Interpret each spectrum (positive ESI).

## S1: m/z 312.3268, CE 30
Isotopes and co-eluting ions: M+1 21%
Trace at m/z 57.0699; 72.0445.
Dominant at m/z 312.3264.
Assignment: The ion is C20H42NO+. Estimated probability 0.99. Observed at 430 s.
Peaks: 57.0699 C4H9+; 72.0445 C3H6NO+; 312.3264 precursor

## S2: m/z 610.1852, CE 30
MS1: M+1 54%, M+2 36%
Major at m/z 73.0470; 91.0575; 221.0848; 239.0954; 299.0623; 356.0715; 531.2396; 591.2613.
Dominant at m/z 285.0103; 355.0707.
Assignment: Unknown. Observed at 436 s.

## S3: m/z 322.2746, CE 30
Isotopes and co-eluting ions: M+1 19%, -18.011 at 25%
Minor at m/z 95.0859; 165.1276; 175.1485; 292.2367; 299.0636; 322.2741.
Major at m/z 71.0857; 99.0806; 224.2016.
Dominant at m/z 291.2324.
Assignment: C20H36NO2+; most likely C20H35NO2 as [M+H]+. No structure assigned. Class: Fatty Acyls. Estimated probability 0.90. Observed at 436 s.
Structure candidates for C20H35NO2 [M+H]+, most likely first: 10% CCCCCc1cc(C)c(CCCCCCCCC(=O)NC)o1 (in silico); 90% other
Peaks: 71.0857 C5H11+; 95.0859 C7H11+; 99.0806 C6H11O+; 165.1276 C11H17O+; 175.1485 C13H19+; 224.2016 C14H26NO+ loss of C6H10O; 291.2324 C19H31O2+ loss of CH5N; 322.2741 precursor

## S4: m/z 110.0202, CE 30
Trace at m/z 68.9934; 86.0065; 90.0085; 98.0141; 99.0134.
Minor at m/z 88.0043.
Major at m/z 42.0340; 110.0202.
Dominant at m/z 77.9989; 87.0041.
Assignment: No annotation. Observed at 440 s.

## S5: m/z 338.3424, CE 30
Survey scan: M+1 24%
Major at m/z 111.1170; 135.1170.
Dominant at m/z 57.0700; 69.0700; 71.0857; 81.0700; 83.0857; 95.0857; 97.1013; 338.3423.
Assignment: [M+H]+ of FA 22:1 amide, C22H43NO; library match, given at the level the spectrum supports. Class: fatty acid amide. Observed at 442 s.
Peaks: 57.0700 C4H9+; 69.0700 C5H9+; 71.0857 C5H11+; 81.0700 C6H9+; 83.0857 C6H11+; 95.0857 C7H11+; 97.1013 C7H13+; 111.1170 C8H15+; 135.1170 C10H15+; 338.3423 precursor

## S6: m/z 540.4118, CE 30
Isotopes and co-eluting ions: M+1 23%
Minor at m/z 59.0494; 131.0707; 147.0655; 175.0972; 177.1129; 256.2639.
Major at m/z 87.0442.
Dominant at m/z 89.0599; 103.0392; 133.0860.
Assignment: C27H58NO9+; most likely C27H54O9 as [M+NH4]+. No structure assigned. Class: Carboxylic acids and derivatives. Estimated probability 0.94. Observed at 446 s.
Structure candidates for C27H54O9 [M+NH4]+, most likely first: 13% CCCCCCCCCCCCCOCCOCCOCCOCCOCCOCCOCC(=O)O; 87% other
Peaks: 59.0494 C3H7O+; 87.0442 C4H7O2+; 89.0599 C4H9O2+; 103.0392 C4H7O3+; 131.0707 C6H11O3+; 133.0860 C6H13O3+; 147.0655 C6H11O4+; 175.0972 C8H15O4+; 177.1129 C8H17O4+; 256.2639 C16H34NO+

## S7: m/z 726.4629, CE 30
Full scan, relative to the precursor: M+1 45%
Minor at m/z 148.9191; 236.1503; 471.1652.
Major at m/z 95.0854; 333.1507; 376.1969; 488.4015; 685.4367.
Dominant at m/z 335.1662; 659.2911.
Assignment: Unknown. Observed at 447 s.

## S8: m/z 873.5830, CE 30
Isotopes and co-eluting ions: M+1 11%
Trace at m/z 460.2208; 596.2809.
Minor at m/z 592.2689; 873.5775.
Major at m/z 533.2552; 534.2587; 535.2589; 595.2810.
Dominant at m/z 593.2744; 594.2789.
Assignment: Not annotated. Observed at 448 s.

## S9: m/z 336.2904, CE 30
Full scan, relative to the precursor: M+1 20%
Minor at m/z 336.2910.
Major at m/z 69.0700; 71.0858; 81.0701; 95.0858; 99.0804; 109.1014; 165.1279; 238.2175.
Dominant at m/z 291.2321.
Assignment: C21H38NO2+; most likely C21H37NO2 as [M+H]+. No structure assigned. Estimated probability 0.72. Observed at 449 s.
Peaks: 69.0700 C5H9+; 71.0858 C5H11+; 81.0701 C6H9+; 95.0858 C7H11+; 99.0804 C6H11O+; 109.1014 C8H13+; 165.1279 C11H17O+; 238.2175 C15H28NO+ loss of C6H10O; 291.2321 C19H31O2+ loss of C2H7N; 336.2910 precursor

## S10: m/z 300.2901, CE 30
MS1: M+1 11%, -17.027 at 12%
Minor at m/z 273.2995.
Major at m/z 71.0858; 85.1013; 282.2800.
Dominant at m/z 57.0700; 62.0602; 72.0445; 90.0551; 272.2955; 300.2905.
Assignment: Fragments are those of a N-acylethanolamine. Mass fits NAE 16:0, C18H37NO2, as [M+H]+. The spectrum gives chain length, not branching or attachment site. Observed at 449 s.
Peaks: 57.0700 C4H9+; 62.0602 C2H8NO+; 71.0858 C5H11+; 72.0445 C3H6NO+; 85.1013 C6H13+; 90.0551 C3H8NO2+; 272.2955 C17H38NO+ loss of CO; 282.2800 C18H36NO+ loss of H2O; 300.2905 precursor

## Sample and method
Species: Chryseobacterium timonianum
Mass spectrometer: Thermo Orbitrap Exploris 120
Sample metadata: material: sterilized milk culture; treatment: psychrophilic isolate inoculated, 6.5 C for 10 days; group: psychrophile; strain: isolate G5; method: positive ion mode; chromatography: Reversed phase; ACQUITY UPLC HSS T3 (150 x 2.1mm,1.8um)
Project: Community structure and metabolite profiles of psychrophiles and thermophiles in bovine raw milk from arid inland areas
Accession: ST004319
